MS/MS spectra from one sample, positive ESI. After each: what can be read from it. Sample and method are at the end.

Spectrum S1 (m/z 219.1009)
119.0491 13 C8H7O+
119.0855 12 C9H11+
131.0855 22 C10H11+
137.0961 15 C9H13O+
139.1116 10
141.0695 13 C11H9+
159.0804 23 C11H11O+
159.1171 15
174.0675 24 C11H10O2+•
175.0746 13 C11H11O2+
185.1176 19
189.0911 73 C12H13O2+
190.0944 12
197.0117 29
201.0910 30 C13H13O2+
201.1120 22
215.0229 9
219.1015 100 precursor
Call: Ion formula C13H15O3+; adduct and structure open. Confidence 0.99. It comes off at 150 s.

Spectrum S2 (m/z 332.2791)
82.0653 3 C5H8N+
100.0756 8 C5H10NO+
137.0595 15 C8H9O2+
151.0758 12 C9H11O2+
163.0757 3
167.0700 3
189.0910 3
227.1076 2
253.0842 2
255.1021 4
278.2471 22 C18H32NO+
279.2508 2
287.1255 3
296.2578 16 C18H34NO2+
297.2604 2
314.2682 24 C18H36NO3+
315.2730 4
332.2791 100 precursor
Call: C18H38NO4+; most likely C18H37NO4 as [M+H]+. No structure assigned. Confidence 0.86. It comes off at 150 s.

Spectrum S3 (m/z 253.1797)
57.0703 20 C4H9+
69.0339 21 C4H5O+
71.0859 23 C5H11+
85.0648 25 C5H9O+
93.0697 30 C7H9+
104.1070 66
107.0858 29 C8H11+
119.0856 23 C9H11+
121.1011 21 C9H13+
133.1011 49 C10H13+
147.1166 25 C11H15+
163.1110 22 C11H15O+
177.1278 48 C12H17O+
217.1225 24
217.1589 66 C15H21O+
235.1323 29
235.1692 70 C15H23O2+
253.1796 100 precursor
Call: C15H25O3+; most likely C15H24O3 as [M+H]+. No structure assigned. Confidence 0.96. It comes off at 158 s.

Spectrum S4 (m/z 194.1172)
58.0656 14 C3H8N+
89.0598 3
93.0699 4 C7H9+
105.0698 3 C8H9+
107.0492 4 C7H7O+
107.0854 3 C8H11+
119.0856 4 C9H11+
133.1010 8 C10H13+
135.0440 46 C8H7O2+
135.1166 3 C10H15+
136.0474 4
137.0959 3 C9H13O+
138.0658 3
145.0283 3
147.1168 3
177.0549 5
177.0911 3 C11H13O2+
194.1175 100 precursor
Call: Ion formula C11H16NO2+; adduct and structure open. Confidence 1.00. It comes off at 159 s.
Candidates for C11H16NO2 [M]+, with the chance of each: (4-carboxyphenyl)methyl-trimethylazanium, C[N+](C)(C)Cc1ccc(C(=O)O)cc1, p=15%; not listed, p=85%

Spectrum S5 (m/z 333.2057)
95.0856 11 C7H11+
109.1011 9 C8H13+
137.0596 7 C8H9O2+
137.0961 13 C9H13O+
191.1062 9 C12H15O2+
241.1950 36 C18H25+
242.1985 8
251.1808 24 C19H23+
257.1898 7 C18H25O+
259.2058 11 C18H27O+
269.1897 100 C19H25O+
270.1929 20
287.2000 62 C19H27O2+
288.2030 13
297.1844 8 C20H25O2+
315.1951 54 C20H27O3+
316.1988 11
333.2055 15 precursor
Call: Ion formula C20H29O4+; adduct and structure open. Confidence 1.00. It comes off at 160 s.

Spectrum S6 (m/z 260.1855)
57.0704 9 C4H9+
71.0495 10 C4H7O+
81.0701 4
95.0857 3
99.0440 4
118.0863 13
137.0962 22 C9H13O+
149.0961 11 C10H13O+
189.1271 9 C13H17O+
191.0652 7
199.1479 6
205.0753 6
207.1379 100 C13H19O2+
208.1416 18
225.1277 3
225.1487 55 C13H21O3+
226.1520 10
260.1854 11 precursor
Call: C13H26NO4+; most likely C13H22O4 as [M+NH4]+. No structure assigned. Confidence 0.97. It comes off at 160 s.

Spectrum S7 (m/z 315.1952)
74.0966 13
107.0852 9 C8H11+
117.0547 26 C5H9O3+
133.0646 7 C9H9O+
185.1320 9 C14H17+
204.9335 8
209.1322 7 C16H17+
211.1485 6 C16H19+
232.9278 9
241.1950 24 C18H25+
251.1804 41 C19H23+
268.0964 27
269.1893 100 C19H25O+
270.1928 13
286.1063 9
287.2001 12 C19H27O2+
297.1849 25 C20H25O2+
315.1945 37 precursor
Call: Ion formula C20H27O3+; adduct and structure open. Confidence 1.00. It comes off at 161 s.

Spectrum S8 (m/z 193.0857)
58.0656 34
59.0496 5 C3H7O+
69.0703 11 C5H9+
83.0494 9 C5H7O+
105.0368 5
105.0698 23 C8H9+
123.0802 5 C8H11O+
133.0648 26 C9H9O+
133.1014 8
135.0440 100 C8H7O2+
137.0961 16 C9H13O+
147.0807 5 C10H11O+
151.0752 12 C9H11O2+
161.0598 20 C10H9O2+
165.0910 26 C10H13O2+
170.9729 5
179.0703 18 C10H11O3+
193.0858 72 precursor
Call: Ion formula C11H13O3+; adduct and structure open. Another ion of the same compound would help confirm this. Confidence 0.95. It comes off at 162 s.

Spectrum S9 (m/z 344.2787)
84.0808 3 C5H10N+
89.0597 3
96.0808 1
114.0915 5 C6H12NO+
121.0644 1
132.0566 5 C9H8O+•
137.0587 1
151.0390 2
191.0340 1
193.0130 4
308.2578 9 C19H34NO2+
326.2685 38 C19H36NO3+
327.2713 7
344.2795 100 precursor
Call: Ion formula C19H38NO4+; adduct and structure open. Confidence 1.00. It comes off at 166 s.

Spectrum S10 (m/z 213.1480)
67.0545 9 C5H7+
69.0702 9 C5H9+
71.0493 10 C4H7O+
81.0699 14 C6H9+
93.0699 21 C7H9+
95.0855 23 C7H11+
97.0647 8 C6H9O+
107.0855 24 C8H11+
109.1011 16 C8H13+
133.1009 13 C10H13+
135.1167 100 C10H15+
136.1199 11
145.0427 9
149.1324 10 C11H17+
153.1273 39 C10H17O+
159.1171 10 C12H15+
167.1066 16 C10H15O2+
195.1377 10 C12H19O2+
Call: C12H21O3+; most likely C12H20O3 as [M+H]+. No structure assigned. Confidence 0.85. It comes off at 167 s.
Candidates for C12H20O3 [M+H]+, with the chance of each: Dihydrojasmonic Acid, CCCCCC1C(=O)CCC1CC(=O)O, p=15%; not listed, p=85%

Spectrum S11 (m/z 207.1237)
83.0605 20 C4H7N2+
84.0445 4 C4H6NO+
84.9598 60
102.9702 11
120.9806 4
124.0869 22 C6H10N3+
125.9862 13
143.9967 28
148.0868 26 C8H10N3+
149.0600 8
151.0755 4
162.0075 3
165.1135 100 C8H13N4+
166.0975 28 C8H12N3O+
166.1167 9
179.0693 4
184.9694 5
207.1237 27 precursor
Call: Ion formula C10H15N4O+; adduct and structure open. Confidence 0.96. It comes off at 168 s.

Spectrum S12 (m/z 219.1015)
129.0698 11 C10H9+
131.0856 21 C10H11+
141.0700 11 C11H9+
157.0653 16 C11H9O+
159.0806 21 C11H11O+
159.1173 4
160.0841 5
169.0649 11 C12H9O+
170.0719 4
174.0678 35 C11H10O2+•
175.0744 11 C11H11O2+
186.0673 9 C12H10O2+•
189.0911 86 C12H13O2+
190.0943 14
191.1066 8 C12H15O2+
201.0910 33 C13H13O2+
202.0936 5
219.1018 100 precursor
Call: Ion formula C13H15O3+; adduct and structure open. Confidence 1.00. It comes off at 176 s.

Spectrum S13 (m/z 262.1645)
56.9653 10
84.9599 9
109.1012 14 C8H13+
111.0441 25 C6H7O2+
147.1169 8 C11H15+
153.1279 9 C10H17O+
163.1120 32 C11H15O+
175.0278 31
181.1224 42 C11H17O2+
191.1067 57 C12H15O2+
192.1094 9
193.0380 13
198.0437 12
199.0642 18
209.1174 21 C12H17O3+
217.0745 26
227.1280 100 C12H19O4+
228.1313 16
Call: C12H24NO5+; most likely C12H20O5 as [M+NH4]+. No structure assigned. Confidence 0.96. It comes off at 178 s.
Candidates for C12H20O5 [M+NH4]+, with the chance of each: 4-Oxododecanedioic acid, O=C(O)CCCCCCCC(=O)CCC(=O)O, p=30%; 6-Oxododecanedioic acid, O=C(O)CCCCCC(=O)CCCCC(=O)O, p=4%; not listed, p=66%

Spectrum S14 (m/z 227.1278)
67.0546 31 C5H7+
84.9597 33
90.9767 43
93.0701 34 C7H9+
95.0492 40 C6H7O+
109.1011 40 C8H13+
111.0441 100 C6H7O2+
111.0804 26 C7H11O+
121.1012 25 C9H13+
145.1012 34 C11H13+
149.1326 25 C11H17+
153.1275 54 C10H17O+
162.0075 28
163.1116 62 C11H15O+
173.0962 44 C12H13O+
181.1225 61 C11H17O2+
191.1067 88 C12H15O2+
227.1277 28 precursor
Call: Ion formula C12H19O4+; adduct and structure open. May be an in-source fragment. Confidence 1.00. It comes off at 178 s.

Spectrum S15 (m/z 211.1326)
57.0340 94 C3H5O+
81.0338 100 C5H5O+
81.0700 45 C6H9+
83.0493 32 C5H7O+
83.0858 49 C6H11+
93.0699 31 C7H9+
95.0492 77 C6H7O+
105.0699 46 C8H9+
107.0855 68 C8H11+
119.0856 33 C9H11+
133.1014 38 C10H13+
147.1168 45 C11H15+
152.0066 39
157.1013 28 C12H13+
168.0770 40 C9H12O3+•
175.1115 40 C12H15O+
193.1227 84 C12H17O2+
211.1326 35 precursor
Call: Ion formula C12H19O3+; adduct and structure open. Confidence 1.00. It comes off at 179 s.

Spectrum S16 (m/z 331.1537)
119.0493 8 C8H7O+
137.0598 43 C8H9O2+
149.0599 15 C9H9O2+
151.0755 100 C9H11O2+
152.0791 9
157.0650 10 C11H9O+
163.0754 24 C10H11O2+
189.0911 33 C12H13O2+
195.0808 14 C14H11O+
223.0761 8
227.1069 30 C15H15O2+
253.0860 10 C16H13O3+
253.1225 12 C17H17O2+
255.1016 28 C16H15O3+
285.1118 17 C17H17O4+
287.1276 35 C17H19O4+
288.1309 7
313.1423 7 C19H21O4+
Call: Ion formula C19H23O5+; adduct and structure open. Confidence 1.00. It comes off at 180 s.

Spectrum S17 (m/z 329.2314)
55.0183 7 C3H3O+
79.0545 5 C6H7+
81.0700 6 C6H9+
83.0492 6 C5H7O+
93.0699 5 C7H9+
95.0854 5 C7H11+
97.0650 5 C6H9O+
97.1011 6 C7H13+
107.0857 9 C8H11+
121.1013 5 C9H13+
125.0961 100 C8H13O+
126.0998 8
131.0861 6 C10H11+
275.1996 18 C18H27O2+
289.1417 7
293.2101 18 C18H29O3+
294.2133 5
311.2217 6 C18H31O4+
Call: Ion formula C18H33O5+; adduct and structure open. Confidence 1.00. It comes off at 183 s.

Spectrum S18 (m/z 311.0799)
68.0499 3
92.0495 17 C6H6N+
108.0444 37 C6H6NO+
109.0478 3
154.0612 4 C6H8N3O2+
155.0690 5
156.0115 69 C6H6NO2S+
156.0770 82 C6H10N3O2+
157.0150 6
157.0809 6
158.0066 4
173.0583 3
218.0232 12 C6H8N3O4S+
230.0798 3
245.1033 19 C12H13N4O2+
246.1063 3
311.0803 100 precursor
Call: Putatively Sulfadimethoxine (C12H14N4O4S, [M+H]+): COc1cc(NS(=O)(=O)c2ccc(N)cc2)nc(OC)n1 Alternative with the same formula: Sulfadoxine (COc1ncnc(NS(=O)(=O)c2ccc(N)cc2)c1OC). Compound class: Benzene and substituted derivatives. It comes off at 184 s.

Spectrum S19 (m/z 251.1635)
95.0855 6 C7H11+
104.1070 19
107.0854 14 C8H11+
123.0801 12 C8H11O+
133.1015 7 C10H13+
135.0804 11 C9H11O+
145.1010 6 C11H13+
147.1175 12 C11H15+
149.0962 18 C10H13O+
151.1119 100 C10H15O+
152.1154 14
187.1480 7 C14H19+
191.1060 11 C12H15O2+
191.1431 18 C13H19O+
215.1432 13 C15H19O+
229.0372 13
233.1532 35 C15H21O2+
251.1634 60 precursor
Call: Ion formula C15H23O3+; adduct and structure open. Confidence 1.00. It comes off at 186 s.

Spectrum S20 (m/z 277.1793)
107.0855 11 C8H11+
121.1014 12 C9H13+
135.0807 13 C9H11O+
145.1014 13 C11H13+
157.1012 39 C12H13+
159.1173 16 C12H15+
171.1171 29 C13H15+
199.1483 13 C15H19+
213.1277 11 C15H17O+
213.1639 100 C16H21+
214.1673 16
217.1592 12 C15H21O+
231.1389 13 C15H19O2+
231.1743 27 C16H23O+
241.1592 23 C17H21O+
259.1690 66 C17H23O2+
260.1732 13
277.1781 47 precursor
Call: Ion formula C17H25O3+; adduct and structure open. Confidence 1.00. It comes off at 188 s.

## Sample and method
Sample origin: Mus musculus
MS platform: Q Exactive
Study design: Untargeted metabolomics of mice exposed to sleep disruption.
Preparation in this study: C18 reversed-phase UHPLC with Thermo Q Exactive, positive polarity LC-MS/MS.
Treatment: sleep disruption (group not specified)
Strain: C57BL/6N
Method: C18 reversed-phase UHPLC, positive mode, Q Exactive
Project: ONR MouseStudy
Keywords: Sleep disruption
